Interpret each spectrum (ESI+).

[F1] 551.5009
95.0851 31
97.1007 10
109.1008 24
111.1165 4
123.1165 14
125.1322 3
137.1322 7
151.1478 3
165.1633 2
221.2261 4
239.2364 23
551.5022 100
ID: The ion is C35H67O4+. Elutes at 1684 s.
Peak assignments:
- 95.0851: C7H11+
- 97.1007: C7H13+
- 109.1008: C8H13+
- 111.1165: C8H15+
- 123.1165: C9H15+
- 125.1322: C9H17+
- 137.1322: C10H17+
- 151.1478: C11H19+
- 165.1633: C12H21+
- 221.2261: C16H29+
- 239.2364: C16H31O+
- 551.5022: C35H67O4+ precursor

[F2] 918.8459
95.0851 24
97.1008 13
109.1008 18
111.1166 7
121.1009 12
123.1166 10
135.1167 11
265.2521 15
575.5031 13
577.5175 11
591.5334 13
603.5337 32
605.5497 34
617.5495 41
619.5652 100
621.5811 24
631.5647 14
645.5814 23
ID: triacylglycerol; TG 55:2; C58H108O6; [M+NH4]+. Only the total of carbons and double bonds is known. Elutes at 1727 s.
Peak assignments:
- 95.0851: C7H11+
- 97.1008: C7H13+
- 109.1008: C8H13+
- 111.1166: C8H15+
- 121.1009: C9H13+
- 123.1166: C9H15+
- 135.1167: C10H15+
- 265.2521: C18H33O+
- 575.5031: C37H67O4+
- 577.5175: C37H69O4+
- 591.5334: C38H71O4+
- 603.5337: C39H71O4+
- 605.5497: C39H73O4+
- 617.5495: C40H73O4+
- 619.5652: C40H75O4+
- 621.5811: C40H77O4+
- 631.5647: C41H75O4+
- 645.5814: C42H77O4+

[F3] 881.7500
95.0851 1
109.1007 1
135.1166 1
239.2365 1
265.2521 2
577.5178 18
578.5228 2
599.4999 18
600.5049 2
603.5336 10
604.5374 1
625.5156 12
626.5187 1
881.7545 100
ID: Likely formula C55H102O6 ([M+Na]+, ion C55H102NaO6+). Elutes at 1683 s.
Peak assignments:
- 95.0851: C7H11+
- 109.1007: C8H13+
- 135.1166: C10H15+
- 239.2365: C16H31O+
- 265.2521: C18H33O+
- 577.5178: C37H69O4+
- 603.5336: C39H71O4+
- 625.5156: C39H70NaO4+
- 881.7545: C55H102NaO6+ precursor

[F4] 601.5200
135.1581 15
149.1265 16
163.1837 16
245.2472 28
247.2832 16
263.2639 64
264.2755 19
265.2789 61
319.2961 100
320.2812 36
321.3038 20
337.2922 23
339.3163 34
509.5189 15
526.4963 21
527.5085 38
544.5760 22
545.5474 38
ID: No confident match or formula. Elutes at 1635 s.

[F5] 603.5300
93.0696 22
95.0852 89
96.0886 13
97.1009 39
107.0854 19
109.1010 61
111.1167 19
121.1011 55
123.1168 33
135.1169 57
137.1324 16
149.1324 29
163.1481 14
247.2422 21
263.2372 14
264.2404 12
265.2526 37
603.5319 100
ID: The ion is C39H71O4+. Class: Glycerolipids. Elutes at 1659 s.
Peak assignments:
- 93.0696: C7H9+
- 95.0852: C7H11+
- 97.1009: C7H13+
- 107.0854: C8H11+
- 109.1010: C8H13+
- 111.1167: C8H15+
- 121.1011: C9H13+
- 123.1168: C9H15+
- 135.1169: C10H15+
- 137.1324: C10H17+
- 149.1324: C11H17+
- 163.1481: C12H19+
- 247.2422: C18H31+
- 263.2372: C18H31O+
- 265.2526: C18H33O+
- 603.5319: C39H71O4+ precursor

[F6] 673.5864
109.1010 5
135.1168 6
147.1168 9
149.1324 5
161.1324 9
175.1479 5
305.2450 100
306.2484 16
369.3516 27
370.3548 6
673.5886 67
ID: Likely formula C45H78O2 ([M+Na]+, ion C45H78NaO2+). Elutes at 1730 s.
Peak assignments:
- 109.1010: C8H13+
- 135.1168: C10H15+
- 147.1168: C11H15+
- 149.1324: C11H17+
- 161.1324: C12H17+
- 175.1479: C13H19+
- 305.2450: C18H34NaO2+
- 369.3516: C27H45+
- 673.5886: C45H78NaO2+ precursor

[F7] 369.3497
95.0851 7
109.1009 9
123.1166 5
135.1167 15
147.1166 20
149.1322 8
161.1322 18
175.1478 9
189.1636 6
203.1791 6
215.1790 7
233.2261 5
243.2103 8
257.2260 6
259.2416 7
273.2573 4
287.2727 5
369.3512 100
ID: The ion is C27H45+. Elutes at 1669 s.
Peak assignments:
- 95.0851: C7H11+
- 109.1009: C8H13+
- 123.1166: C9H15+
- 135.1167: C10H15+
- 147.1166: C11H15+
- 149.1322: C11H17+
- 161.1322: C12H17+
- 175.1478: C13H19+
- 189.1636: C14H21+
- 203.1791: C15H23+
- 215.1790: C16H23+
- 233.2261: C17H29+
- 243.2103: C18H27+
- 257.2260: C19H29+
- 259.2416: C19H31+
- 273.2573: C20H33+ (loss of C7H12)
- 287.2727: C21H35+ (loss of C6H10)
- 369.3512: C27H45+ precursor

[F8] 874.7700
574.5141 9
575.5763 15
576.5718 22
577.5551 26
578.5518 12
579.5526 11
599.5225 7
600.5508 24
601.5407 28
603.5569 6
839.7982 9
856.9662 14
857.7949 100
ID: No confident match or formula. Elutes at 1639 s.

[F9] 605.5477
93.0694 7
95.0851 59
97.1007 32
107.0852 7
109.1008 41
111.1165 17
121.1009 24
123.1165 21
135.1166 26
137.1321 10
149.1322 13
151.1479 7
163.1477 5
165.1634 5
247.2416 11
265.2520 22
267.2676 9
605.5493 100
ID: The ion is C39H73O4+. Elutes at 1710 s.
Peak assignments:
- 93.0694: C7H9+
- 95.0851: C7H11+
- 97.1007: C7H13+
- 107.0852: C8H11+
- 109.1008: C8H13+
- 111.1165: C8H15+
- 121.1009: C9H13+
- 123.1165: C9H15+
- 135.1166: C10H15+
- 137.1321: C10H17+
- 149.1322: C11H17+
- 151.1479: C11H19+
- 163.1477: C12H19+
- 165.1634: C12H21+
- 247.2416: C18H31+
- 265.2520: C18H33O+
- 267.2676: C18H35O+
- 605.5493: C39H73O4+ precursor

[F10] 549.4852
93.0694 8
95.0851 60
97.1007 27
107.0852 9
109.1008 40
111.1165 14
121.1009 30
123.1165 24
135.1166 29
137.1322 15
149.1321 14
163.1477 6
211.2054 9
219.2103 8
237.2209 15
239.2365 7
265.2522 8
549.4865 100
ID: The ion is C35H65O4+. Elutes at 1626 s.
Peak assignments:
- 93.0694: C7H9+
- 95.0851: C7H11+
- 97.1007: C7H13+
- 107.0852: C8H11+
- 109.1008: C8H13+
- 111.1165: C8H15+
- 121.1009: C9H13+
- 123.1165: C9H15+
- 135.1166: C10H15+
- 137.1322: C10H17+
- 149.1321: C11H17+
- 163.1477: C12H19+
- 211.2054: C14H27O+
- 219.2103: C16H27+
- 237.2209: C16H29O+
- 239.2365: C16H31O+
- 265.2522: C18H33O+
- 549.4865: C35H65O4+ precursor

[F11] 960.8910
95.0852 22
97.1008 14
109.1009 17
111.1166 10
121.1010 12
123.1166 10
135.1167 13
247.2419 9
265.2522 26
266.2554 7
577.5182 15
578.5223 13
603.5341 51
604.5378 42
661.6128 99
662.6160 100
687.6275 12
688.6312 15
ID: [M+NH4]+ of TG 58:2, C61H114O6 (rule-based lipid annotation). Only the total of carbons and double bonds is known. Elutes at 1763 s.
Peak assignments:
- 95.0852: C7H11+
- 97.1008: C7H13+
- 109.1009: C8H13+
- 111.1166: C8H15+
- 121.1010: C9H13+
- 123.1166: C9H15+
- 135.1167: C10H15+
- 247.2419: C18H31+
- 265.2522: C18H33O+
- 577.5182: C37H69O4+
- 603.5341: C39H71O4+
- 661.6128: C43H81O4+
- 687.6275: C45H83O4+

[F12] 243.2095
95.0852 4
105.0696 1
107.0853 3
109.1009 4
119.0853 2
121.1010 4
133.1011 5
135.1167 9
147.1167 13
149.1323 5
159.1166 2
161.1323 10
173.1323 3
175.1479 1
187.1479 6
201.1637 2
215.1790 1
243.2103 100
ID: The ion is C18H27+. Elutes at 1701 s.
Peak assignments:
- 95.0852: C7H11+
- 105.0696: C8H9+
- 107.0853: C8H11+
- 109.1009: C8H13+
- 119.0853: C9H11+
- 121.1010: C9H13+
- 133.1011: C10H13+
- 135.1167: C10H15+
- 147.1167: C11H15+ (loss of C7H12)
- 149.1323: C11H17+ (loss of C7H10)
- 159.1166: C12H15+ (loss of C6H12)
- 161.1323: C12H17+ (loss of C6H10)
- 173.1323: C13H17+ (loss of C5H10)
- 175.1479: C13H19+ (loss of C5H8)
- 187.1479: C14H19+ (loss of C4H8)
- 201.1637: C15H21+ (loss of C3H6)
- 215.1790: C16H23+ (loss of C2H4)
- 243.2103: C18H27+ precursor

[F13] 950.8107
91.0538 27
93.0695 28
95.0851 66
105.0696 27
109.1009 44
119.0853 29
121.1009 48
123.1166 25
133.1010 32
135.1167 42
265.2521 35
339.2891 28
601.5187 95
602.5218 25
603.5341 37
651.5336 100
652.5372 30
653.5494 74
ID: Lipid: TG 58:7 (C61H104O6, [M+NH4]+). Only the total of carbons and double bonds is known. Elutes at 1647 s.
Peak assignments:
- 91.0538: C7H7+
- 93.0695: C7H9+
- 95.0851: C7H11+
- 105.0696: C8H9+
- 109.1009: C8H13+
- 119.0853: C9H11+
- 121.1009: C9H13+
- 123.1166: C9H15+
- 133.1010: C10H13+
- 135.1167: C10H15+
- 265.2521: C18H33O+
- 339.2891: C21H39O3+
- 601.5187: C39H69O4+
- 603.5341: C39H71O4+
- 651.5336: C43H71O4+
- 653.5494: C43H73O4+

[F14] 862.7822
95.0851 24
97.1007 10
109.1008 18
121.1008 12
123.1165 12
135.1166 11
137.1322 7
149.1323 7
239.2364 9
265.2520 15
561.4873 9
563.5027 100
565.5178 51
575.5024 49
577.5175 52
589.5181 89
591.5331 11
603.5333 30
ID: [M+NH4]+ of TG 51:2, C54H100O6 (rule-based lipid annotation). Elutes at 1676 s.
Peak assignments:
- 95.0851: C7H11+
- 97.1007: C7H13+
- 109.1008: C8H13+
- 121.1008: C9H13+
- 123.1165: C9H15+
- 135.1166: C10H15+
- 137.1322: C10H17+
- 149.1323: C11H17+
- 239.2364: C16H31O+
- 265.2520: C18H33O+
- 561.4873: C36H65O4+
- 563.5027: C36H67O4+
- 565.5178: C36H69O4+
- 575.5024: C37H67O4+
- 577.5175: C37H69O4+
- 589.5181: C38H69O4+
- 591.5331: C38H71O4+
- 603.5333: C39H71O4+

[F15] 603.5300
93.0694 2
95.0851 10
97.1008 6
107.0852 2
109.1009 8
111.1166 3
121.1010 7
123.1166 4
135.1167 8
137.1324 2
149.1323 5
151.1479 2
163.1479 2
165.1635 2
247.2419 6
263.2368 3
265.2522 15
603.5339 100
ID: The ion is C39H71O4+. Elutes at 1716 s.
Peak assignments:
- 93.0694: C7H9+
- 95.0851: C7H11+
- 97.1008: C7H13+
- 107.0852: C8H11+
- 109.1009: C8H13+
- 111.1166: C8H15+
- 121.1010: C9H13+
- 123.1166: C9H15+
- 135.1167: C10H15+
- 137.1324: C10H17+
- 149.1323: C11H17+
- 151.1479: C11H19+
- 163.1479: C12H19+
- 165.1635: C12H21+
- 247.2419: C18H31+
- 263.2368: C18H31O+
- 265.2522: C18H33O+
- 603.5339: C39H71O4+ precursor

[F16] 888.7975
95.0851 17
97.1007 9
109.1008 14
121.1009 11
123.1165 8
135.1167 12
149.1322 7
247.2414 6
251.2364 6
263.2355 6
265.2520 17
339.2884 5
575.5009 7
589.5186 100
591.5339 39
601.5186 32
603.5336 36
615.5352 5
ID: Level 3: TG 53:3 | C56H102O6 | [M+NH4]+. Only the total of carbons and double bonds is known. Elutes at 1669 s.
Peak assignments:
- 95.0851: C7H11+
- 97.1007: C7H13+
- 109.1008: C8H13+
- 121.1009: C9H13+
- 123.1165: C9H15+
- 135.1167: C10H15+
- 149.1322: C11H17+
- 247.2414: C18H31+
- 251.2364: C17H31O+
- 263.2355: C18H31O+
- 265.2520: C18H33O+
- 339.2884: C21H39O3+
- 575.5009: C37H67O4+
- 589.5186: C38H69O4+
- 591.5339: C38H71O4+
- 601.5186: C39H69O4+
- 603.5336: C39H71O4+
- 615.5352: C40H71O4+

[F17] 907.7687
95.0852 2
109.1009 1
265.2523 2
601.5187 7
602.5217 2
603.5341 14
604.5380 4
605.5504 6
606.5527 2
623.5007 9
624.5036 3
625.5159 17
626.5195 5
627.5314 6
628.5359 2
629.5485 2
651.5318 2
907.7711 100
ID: Likely formula C57H104O6 ([M+Na]+, ion C57H104NaO6+). Elutes at 1695 s.
Peak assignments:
- 95.0852: C7H11+
- 109.1009: C8H13+
- 265.2523: C18H33O+
- 601.5187: C39H69O4+
- 603.5341: C39H71O4+
- 605.5504: C39H73O4+
- 623.5007: C39H68NaO4+
- 651.5318: C41H72NaO4+
- 907.7711: C57H104NaO6+ precursor

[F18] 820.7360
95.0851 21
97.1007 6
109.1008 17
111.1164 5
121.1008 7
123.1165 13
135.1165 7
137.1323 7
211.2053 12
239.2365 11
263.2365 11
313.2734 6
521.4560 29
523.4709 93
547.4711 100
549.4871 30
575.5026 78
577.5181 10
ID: triacylglycerol; TG 48:2; C51H94O6; [M+NH4]+. Elutes at 1632 s.
Peak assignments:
- 95.0851: C7H11+
- 97.1007: C7H13+
- 109.1008: C8H13+
- 111.1164: C8H15+
- 121.1008: C9H13+
- 123.1165: C9H15+
- 135.1165: C10H15+
- 137.1323: C10H17+
- 211.2053: C14H27O+
- 239.2365: C16H31O+
- 263.2365: C18H31O+
- 313.2734: C19H37O3+
- 521.4560: C33H61O4+
- 523.4709: C33H63O4+
- 547.4711: C35H63O4+
- 549.4871: C35H65O4+
- 575.5026: C37H67O4+
- 577.5181: C37H69O4+

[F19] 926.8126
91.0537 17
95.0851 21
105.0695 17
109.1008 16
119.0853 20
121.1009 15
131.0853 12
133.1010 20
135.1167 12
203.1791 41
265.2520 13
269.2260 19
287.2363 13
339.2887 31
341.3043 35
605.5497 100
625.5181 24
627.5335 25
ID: triacylglycerol; TG 56:5; C59H104O6; [M+NH4]+. Only the total of carbons and double bonds is known. Elutes at 1683 s.
Peak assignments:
- 91.0537: C7H7+
- 95.0851: C7H11+
- 105.0695: C8H9+
- 109.1008: C8H13+
- 119.0853: C9H11+
- 121.1009: C9H13+
- 131.0853: C10H11+
- 133.1010: C10H13+
- 135.1167: C10H15+
- 203.1791: C15H23+
- 265.2520: C18H33O+
- 269.2260: C20H29+
- 287.2363: C20H31O+
- 339.2887: C21H39O3+
- 341.3043: C21H41O3+
- 605.5497: C39H73O4+
- 625.5181: C41H69O4+
- 627.5335: C41H71O4+

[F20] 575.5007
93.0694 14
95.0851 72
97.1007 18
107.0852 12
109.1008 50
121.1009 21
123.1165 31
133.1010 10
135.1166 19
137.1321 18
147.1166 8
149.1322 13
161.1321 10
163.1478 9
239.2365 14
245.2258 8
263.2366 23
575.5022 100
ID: The ion is C37H67O4+. Elutes at 1639 s.
Peak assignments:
- 93.0694: C7H9+
- 95.0851: C7H11+
- 97.1007: C7H13+
- 107.0852: C8H11+
- 109.1008: C8H13+
- 121.1009: C9H13+
- 123.1165: C9H15+
- 133.1010: C10H13+
- 135.1166: C10H15+
- 137.1321: C10H17+
- 147.1166: C11H15+
- 149.1322: C11H17+
- 161.1321: C12H17+
- 163.1478: C12H19+
- 239.2365: C16H31O+
- 245.2258: C18H29+
- 263.2366: C18H31O+
- 575.5022: C37H67O4+ precursor

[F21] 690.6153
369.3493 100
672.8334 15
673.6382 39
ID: [M+NH4]+ of CE 20:4, C47H76O2 (rule-based lipid annotation). Double-bond position and branching are not determined. Elutes at 1695 s.
Peak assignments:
- 369.3493: C27H45+

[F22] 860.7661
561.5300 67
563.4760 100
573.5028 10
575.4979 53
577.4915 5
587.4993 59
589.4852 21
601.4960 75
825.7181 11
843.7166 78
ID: [M+NH4]+ of TG 51:3, C54H98O6 (rule-based lipid annotation). Sum composition; the individual chains are not resolved. Elutes at 1643 s.

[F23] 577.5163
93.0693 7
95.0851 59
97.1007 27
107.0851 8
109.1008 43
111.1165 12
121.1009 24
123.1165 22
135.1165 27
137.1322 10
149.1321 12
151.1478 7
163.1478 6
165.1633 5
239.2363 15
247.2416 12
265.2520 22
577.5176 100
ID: The ion is C37H69O4+. Elutes at 1712 s.
Peak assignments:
- 93.0693: C7H9+
- 95.0851: C7H11+
- 97.1007: C7H13+
- 107.0851: C8H11+
- 109.1008: C8H13+
- 111.1165: C8H15+
- 121.1009: C9H13+
- 123.1165: C9H15+
- 135.1165: C10H15+
- 137.1322: C10H17+
- 149.1321: C11H17+
- 151.1478: C11H19+
- 163.1478: C12H19+
- 165.1633: C12H21+
- 239.2363: C16H31O+
- 247.2416: C18H31+
- 265.2520: C18H33O+
- 577.5176: C37H69O4+ precursor

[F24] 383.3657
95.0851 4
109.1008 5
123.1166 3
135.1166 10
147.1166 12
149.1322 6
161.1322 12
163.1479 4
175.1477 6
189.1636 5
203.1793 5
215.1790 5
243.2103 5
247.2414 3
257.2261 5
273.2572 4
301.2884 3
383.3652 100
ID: The ion is C28H47+. Class: Steroids and steroid derivatives. Elutes at 1718 s.
Peak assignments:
- 95.0851: C7H11+
- 109.1008: C8H13+
- 123.1166: C9H15+
- 135.1166: C10H15+
- 147.1166: C11H15+
- 149.1322: C11H17+
- 161.1322: C12H17+
- 163.1479: C12H19+
- 175.1477: C13H19+
- 189.1636: C14H21+
- 203.1793: C15H23+
- 215.1790: C16H23+
- 243.2103: C18H27+
- 247.2414: C18H31+
- 257.2261: C19H29+
- 273.2572: C20H33+
- 301.2884: C22H37+ (loss of C6H10)
- 383.3652: C28H47+ precursor

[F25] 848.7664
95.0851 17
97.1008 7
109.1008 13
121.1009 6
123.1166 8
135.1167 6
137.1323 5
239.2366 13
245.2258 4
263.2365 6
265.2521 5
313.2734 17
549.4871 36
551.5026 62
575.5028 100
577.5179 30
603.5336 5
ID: Lipid: TG 50:2 (C53H98O6, [M+NH4]+). Only the total of carbons and double bonds is known. Elutes at 1670 s.
Peak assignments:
- 95.0851: C7H11+
- 97.1008: C7H13+
- 109.1008: C8H13+
- 121.1009: C9H13+
- 123.1166: C9H15+
- 135.1167: C10H15+
- 137.1323: C10H17+
- 239.2366: C16H31O+
- 245.2258: C18H29+
- 263.2365: C18H31O+
- 265.2521: C18H33O+
- 313.2734: C19H37O3+
- 549.4871: C35H65O4+
- 551.5026: C35H67O4+
- 575.5028: C37H67O4+
- 577.5179: C37H69O4+
- 603.5336: C39H71O4+

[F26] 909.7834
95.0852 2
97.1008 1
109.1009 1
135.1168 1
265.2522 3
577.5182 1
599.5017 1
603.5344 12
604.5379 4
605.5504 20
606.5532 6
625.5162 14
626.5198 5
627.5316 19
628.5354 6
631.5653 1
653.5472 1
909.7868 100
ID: Likely formula C57H106O6 ([M+Na]+, ion C57H106NaO6+). Elutes at 1712 s.
Peak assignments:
- 95.0852: C7H11+
- 97.1008: C7H13+
- 109.1009: C8H13+
- 135.1168: C10H15+
- 265.2522: C18H33O+
- 577.5182: C37H69O4+
- 603.5344: C39H71O4+
- 605.5504: C39H73O4+
- 625.5162: C39H70NaO4+
- 631.5653: C41H75O4+
- 653.5472: C41H74NaO4+
- 909.7868: C57H106NaO6+ precursor

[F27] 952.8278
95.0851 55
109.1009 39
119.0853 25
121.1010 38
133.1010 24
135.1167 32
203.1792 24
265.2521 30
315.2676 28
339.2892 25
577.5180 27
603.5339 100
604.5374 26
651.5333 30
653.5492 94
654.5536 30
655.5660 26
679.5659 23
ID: triacylglycerol; TG 58:6; C61H106O6; [M+NH4]+. Sum composition; the individual chains are not resolved. Elutes at 1673 s.
Peak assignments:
- 95.0851: C7H11+
- 109.1009: C8H13+
- 119.0853: C9H11+
- 121.1010: C9H13+
- 133.1010: C10H13+
- 135.1167: C10H15+
- 203.1792: C15H23+
- 265.2521: C18H33O+
- 315.2676: C22H35O+
- 339.2892: C21H39O3+
- 577.5180: C37H69O4+
- 603.5339: C39H71O4+
- 651.5333: C43H71O4+
- 653.5492: C43H73O4+
- 655.5660: C43H75O4+
- 679.5659: C45H75O4+

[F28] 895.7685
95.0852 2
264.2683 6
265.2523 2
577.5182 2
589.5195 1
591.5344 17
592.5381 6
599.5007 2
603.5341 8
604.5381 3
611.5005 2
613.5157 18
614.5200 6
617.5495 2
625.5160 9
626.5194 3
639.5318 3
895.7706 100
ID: Likely formula C56H104O6 ([M+Na]+, ion C56H104NaO6+). Elutes at 1697 s.
Peak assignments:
- 95.0852: C7H11+
- 265.2523: C18H33O+
- 577.5182: C37H69O4+
- 589.5195: C38H69O4+
- 591.5344: C38H71O4+
- 603.5341: C39H71O4+
- 611.5005: C38H68NaO4+
- 617.5495: C40H73O4+
- 625.5160: C39H70NaO4+
- 639.5318: C40H72NaO4+
- 895.7706: C56H104NaO6+ precursor

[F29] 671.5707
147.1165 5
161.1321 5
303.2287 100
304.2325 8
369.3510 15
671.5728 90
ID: Level 3: C45H76O2 | [M+Na]+ | CE 18:2 or isomer. Double-bond position and branching are not determined. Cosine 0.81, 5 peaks. Elutes at 1699 s.
Peak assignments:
- 161.1321: C12H17+
- 303.2287: C18H32NaO2+
- 369.3510: C27H45+
- 671.5728: C45H76NaO2+ precursor

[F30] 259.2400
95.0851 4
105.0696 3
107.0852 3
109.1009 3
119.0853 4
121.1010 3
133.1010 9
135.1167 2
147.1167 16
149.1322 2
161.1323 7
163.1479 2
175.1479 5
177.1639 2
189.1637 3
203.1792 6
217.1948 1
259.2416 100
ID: The ion is C19H31+. Elutes at 1704 s.
Peak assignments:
- 95.0851: C7H11+
- 105.0696: C8H9+
- 107.0852: C8H11+
- 109.1009: C8H13+
- 119.0853: C9H11+
- 121.1010: C9H13+
- 133.1010: C10H13+
- 135.1167: C10H15+
- 147.1167: C11H15+
- 149.1322: C11H17+
- 161.1323: C12H17+ (loss of C7H14)
- 163.1479: C12H19+ (loss of C7H12)
- 175.1479: C13H19+ (loss of C6H12)
- 177.1639: C13H21+ (loss of C6H10)
- 189.1637: C14H21+ (loss of C5H10)
- 203.1792: C15H23+ (loss of C4H8)
- 217.1948: C16H25+ (loss of C3H6)
- 259.2416: C19H31+ precursor

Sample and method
MS platform: LTQ Velos ETD
Run type: pooled QC
Method: LC-MS/MS lipidomics, positive mode
Project: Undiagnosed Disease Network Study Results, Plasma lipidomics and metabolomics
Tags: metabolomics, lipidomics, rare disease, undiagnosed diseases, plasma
